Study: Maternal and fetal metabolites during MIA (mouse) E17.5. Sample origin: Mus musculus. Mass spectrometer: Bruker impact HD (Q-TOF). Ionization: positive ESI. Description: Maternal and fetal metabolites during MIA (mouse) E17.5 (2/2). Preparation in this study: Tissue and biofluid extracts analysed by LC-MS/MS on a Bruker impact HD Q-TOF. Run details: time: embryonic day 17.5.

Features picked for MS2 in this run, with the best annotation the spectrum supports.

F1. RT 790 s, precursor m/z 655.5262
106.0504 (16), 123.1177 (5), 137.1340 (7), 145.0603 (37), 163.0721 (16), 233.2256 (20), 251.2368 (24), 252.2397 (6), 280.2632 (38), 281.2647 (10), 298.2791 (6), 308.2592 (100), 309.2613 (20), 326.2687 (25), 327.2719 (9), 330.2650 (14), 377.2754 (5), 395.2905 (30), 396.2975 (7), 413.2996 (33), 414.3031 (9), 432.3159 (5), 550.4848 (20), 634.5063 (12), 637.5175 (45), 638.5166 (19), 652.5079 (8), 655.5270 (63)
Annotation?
Ion C37H71N2O7+, likely [M+H]+ of C37H70N2O7; structure open.
Peak formulas, by exact mass: m/z 106.0504 C3H8NO3+; m/z 145.0603 C5H9N2O3+; m/z 163.0721 C5H11N2O4+; m/z 233.2256 C17H29+; m/z 251.2368 C17H31O+; m/z 280.2632 C18H34NO+; m/z 308.2592 C19H34NO2+; m/z 326.2687 C19H36NO3+; m/z 330.2650 C21H34N2O+•; m/z 395.2905 C22H39N2O4+; m/z 413.2996 C22H41N2O5+; m/z 655.5270 C37H71N2O7+ precursor
Chance of each structure for C37H70N2O7 [M+H]+: CC(C)CCCCCCCCCCCC(=O)OC(CCCCCCCCCCCC(C)C)CC(=O)NCC(=O)NC(CO)C(=O)O, p=0.49; NAGlySer 15:0/17:0, CCCCCCCCCCCCCCC(=O)OC(CCCCCCCC)CCCCCCCC(=O)NCC(=O)NC(CO)C(=O)O, p=0.05; other, p=0.46

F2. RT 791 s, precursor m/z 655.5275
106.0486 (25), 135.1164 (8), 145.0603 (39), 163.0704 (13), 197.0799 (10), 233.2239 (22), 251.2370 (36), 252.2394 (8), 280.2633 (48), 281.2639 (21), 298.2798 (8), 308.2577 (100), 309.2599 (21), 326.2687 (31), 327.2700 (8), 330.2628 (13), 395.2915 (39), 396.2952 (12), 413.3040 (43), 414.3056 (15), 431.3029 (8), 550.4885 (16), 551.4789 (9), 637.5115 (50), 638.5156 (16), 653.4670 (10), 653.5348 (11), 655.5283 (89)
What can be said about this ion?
Ion C37H71N2O7+, likely [M+H]+ of C37H70N2O7; structure open. Likely class: Carboxylic acids and derivatives.
Peak formulas, by exact mass: m/z 135.1164 C10H15+; m/z 145.0603 C5H9N2O3+; m/z 163.0704 C5H11N2O4+; m/z 197.0799 C10H13O4+; m/z 251.2370 C17H31O+; m/z 280.2633 C18H34NO+; m/z 308.2577 C19H34NO2+; m/z 326.2687 C19H36NO3+; m/z 330.2628 C18H36NO4+; m/z 395.2915 C22H39N2O4+; m/z 551.4789 C33H63N2O4+; m/z 655.5283 C37H71N2O7+ precursor
Chance of each structure for C37H70N2O7 [M+H]+: CC(C)CCCCCCCCCCCC(=O)OC(CCCCCCCCCCCC(C)C)CC(=O)NCC(=O)NC(CO)C(=O)O, p=0.49; NAGlySer 15:0/17:0, CCCCCCCCCCCCCCC(=O)OC(CCCCCCCC)CCCCCCCC(=O)NCC(=O)NC(CO)C(=O)O, p=0.05; other, p=0.46

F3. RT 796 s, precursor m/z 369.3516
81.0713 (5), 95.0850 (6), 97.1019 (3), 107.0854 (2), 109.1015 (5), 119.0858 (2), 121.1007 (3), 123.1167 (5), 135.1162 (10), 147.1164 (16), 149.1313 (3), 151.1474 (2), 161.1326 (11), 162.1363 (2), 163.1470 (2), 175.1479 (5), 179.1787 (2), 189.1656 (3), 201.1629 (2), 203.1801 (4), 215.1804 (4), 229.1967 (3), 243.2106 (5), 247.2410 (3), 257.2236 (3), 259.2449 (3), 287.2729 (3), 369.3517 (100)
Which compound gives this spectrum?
Composition C27H45+; not identified further.
Peak formulas, by exact mass: m/z 95.0850 C7H11+; m/z 97.1019 C7H13+; m/z 107.0854 C8H11+; m/z 109.1015 C8H13+; m/z 119.0858 C9H11+; m/z 121.1007 C9H13+; m/z 123.1167 C9H15+; m/z 135.1162 C10H15+; m/z 147.1164 C11H15+; m/z 151.1474 C11H19+; m/z 161.1326 C12H17+; m/z 163.1470 C12H19+; m/z 175.1479 C13H19+; m/z 179.1787 C13H23+; m/z 201.1629 C15H21+; m/z 203.1801 C15H23+; m/z 243.2106 C18H27+; m/z 247.2410 C18H31+; m/z 287.2729 C21H35+ loss of C6H10; m/z 369.3517 C27H45+ precursor

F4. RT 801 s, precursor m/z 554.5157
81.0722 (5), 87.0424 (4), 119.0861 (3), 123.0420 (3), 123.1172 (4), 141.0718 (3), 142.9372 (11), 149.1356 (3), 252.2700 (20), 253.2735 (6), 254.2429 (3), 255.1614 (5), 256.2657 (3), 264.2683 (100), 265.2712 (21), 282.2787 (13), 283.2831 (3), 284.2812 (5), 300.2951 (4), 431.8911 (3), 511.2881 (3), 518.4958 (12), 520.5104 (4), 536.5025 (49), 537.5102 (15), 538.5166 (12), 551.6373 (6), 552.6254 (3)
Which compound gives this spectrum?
Ion C34H68NO4+, likely [M+H]+ of C34H67NO4; structure open. Likely class: Organooxygen compounds.
Peak formulas, by exact mass: m/z 123.1172 C9H15+; m/z 264.2683 C18H34N+; m/z 282.2787 C18H36NO+; m/z 536.5025 C34H66NO3+ loss of H2O

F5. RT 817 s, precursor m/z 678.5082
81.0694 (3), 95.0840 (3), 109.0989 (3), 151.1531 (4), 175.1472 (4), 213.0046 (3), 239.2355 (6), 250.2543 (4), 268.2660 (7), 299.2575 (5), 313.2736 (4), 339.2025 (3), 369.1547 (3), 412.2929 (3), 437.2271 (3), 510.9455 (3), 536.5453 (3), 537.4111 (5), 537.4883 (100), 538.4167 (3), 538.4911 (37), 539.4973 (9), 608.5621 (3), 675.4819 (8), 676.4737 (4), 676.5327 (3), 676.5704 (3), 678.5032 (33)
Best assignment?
Fragments are those of a phosphatidylethanolamine. Mass fits PE 31:0, C36H72NO8P, as [M+H]+.
Peak formulas, by exact mass: m/z 175.1472 C13H19+; m/z 299.2575 C18H35O3+; m/z 537.4883 C34H65O4+; m/z 678.5032 C36H73NO8P+ precursor

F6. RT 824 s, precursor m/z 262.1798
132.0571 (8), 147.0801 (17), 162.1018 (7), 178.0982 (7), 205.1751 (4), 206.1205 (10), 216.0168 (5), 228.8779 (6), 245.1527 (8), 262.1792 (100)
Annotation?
Composition C16H24NO2+; not identified further.
Peak formulas, by exact mass: m/z 132.0571 C9H8O+•; m/z 147.0801 C10H11O+; m/z 178.0982 C11H14O2+•; m/z 245.1527 C16H21O2+ loss of NH3; m/z 262.1792 C16H24NO2+ precursor

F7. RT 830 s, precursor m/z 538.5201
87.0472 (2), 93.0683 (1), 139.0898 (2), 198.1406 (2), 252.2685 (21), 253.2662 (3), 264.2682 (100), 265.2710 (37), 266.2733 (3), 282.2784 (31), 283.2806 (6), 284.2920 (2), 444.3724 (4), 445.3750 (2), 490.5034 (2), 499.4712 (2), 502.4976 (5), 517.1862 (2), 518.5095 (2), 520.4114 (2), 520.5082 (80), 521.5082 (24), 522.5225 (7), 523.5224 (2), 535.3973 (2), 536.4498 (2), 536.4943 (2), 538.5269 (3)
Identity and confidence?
Fragments are those of a ceramide. Mass fits Cer 18:1;O2/16:0, C34H67NO3, as [M+H]+.
Peak formulas, by exact mass: m/z 252.2685 C17H34N+; m/z 264.2682 C18H34N+; m/z 282.2784 C18H36NO+; m/z 502.4976 C34H64NO+ loss of 2 H2O; m/z 520.5082 C34H66NO2+ loss of H2O

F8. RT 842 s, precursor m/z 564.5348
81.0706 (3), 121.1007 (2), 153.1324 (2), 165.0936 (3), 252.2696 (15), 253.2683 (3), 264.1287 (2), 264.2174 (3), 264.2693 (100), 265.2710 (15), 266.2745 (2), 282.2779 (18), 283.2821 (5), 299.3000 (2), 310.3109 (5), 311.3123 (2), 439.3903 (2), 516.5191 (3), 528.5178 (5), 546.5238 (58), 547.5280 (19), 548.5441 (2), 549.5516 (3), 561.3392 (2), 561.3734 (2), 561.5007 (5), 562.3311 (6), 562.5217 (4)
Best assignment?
Cer 18:1;O2/18:1, C36H69NO3, [M+H]+; ceramide by its class-specific fragments. Double-bond positions are not determined.
Peak formulas, by exact mass: m/z 264.2693 C18H34N+; m/z 282.2779 C18H36NO+; m/z 310.3109 C20H40NO+; m/z 546.5238 C36H68NO2+ loss of H2O

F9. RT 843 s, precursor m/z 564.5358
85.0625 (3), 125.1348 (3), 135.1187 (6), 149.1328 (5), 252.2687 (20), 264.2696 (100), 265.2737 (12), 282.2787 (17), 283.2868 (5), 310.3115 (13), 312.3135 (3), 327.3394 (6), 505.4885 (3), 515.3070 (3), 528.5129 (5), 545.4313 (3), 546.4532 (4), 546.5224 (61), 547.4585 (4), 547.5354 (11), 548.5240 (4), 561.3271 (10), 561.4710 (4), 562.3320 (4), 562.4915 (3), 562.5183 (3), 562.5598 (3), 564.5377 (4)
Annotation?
[M+H]+ of Cer 18:1;O2/18:1, C36H69NO3 (rule-based lipid annotation).
Peak formulas, by exact mass: m/z 149.1328 C11H17+; m/z 252.2687 C17H34N+; m/z 282.2787 C18H36NO+; m/z 528.5129 C36H66NO+ loss of 2 H2O; m/z 546.5224 C36H68NO2+ loss of H2O; m/z 564.5377 C36H70NO3+ precursor

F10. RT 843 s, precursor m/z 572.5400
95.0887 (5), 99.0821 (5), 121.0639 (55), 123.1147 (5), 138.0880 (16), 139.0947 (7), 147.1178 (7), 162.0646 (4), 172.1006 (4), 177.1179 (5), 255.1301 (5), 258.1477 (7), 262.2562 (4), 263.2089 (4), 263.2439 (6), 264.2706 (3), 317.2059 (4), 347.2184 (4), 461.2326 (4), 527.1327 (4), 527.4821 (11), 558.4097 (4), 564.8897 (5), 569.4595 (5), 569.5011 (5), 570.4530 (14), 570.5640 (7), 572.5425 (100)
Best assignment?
Composition C38H70NO2+; not identified further. Likely class: Phenols.
Peak formulas, by exact mass: m/z 121.0639 C8H9O+; m/z 527.4821 C36H63O2+ loss of C2H7N; m/z 572.5425 C38H70NO2+ precursor
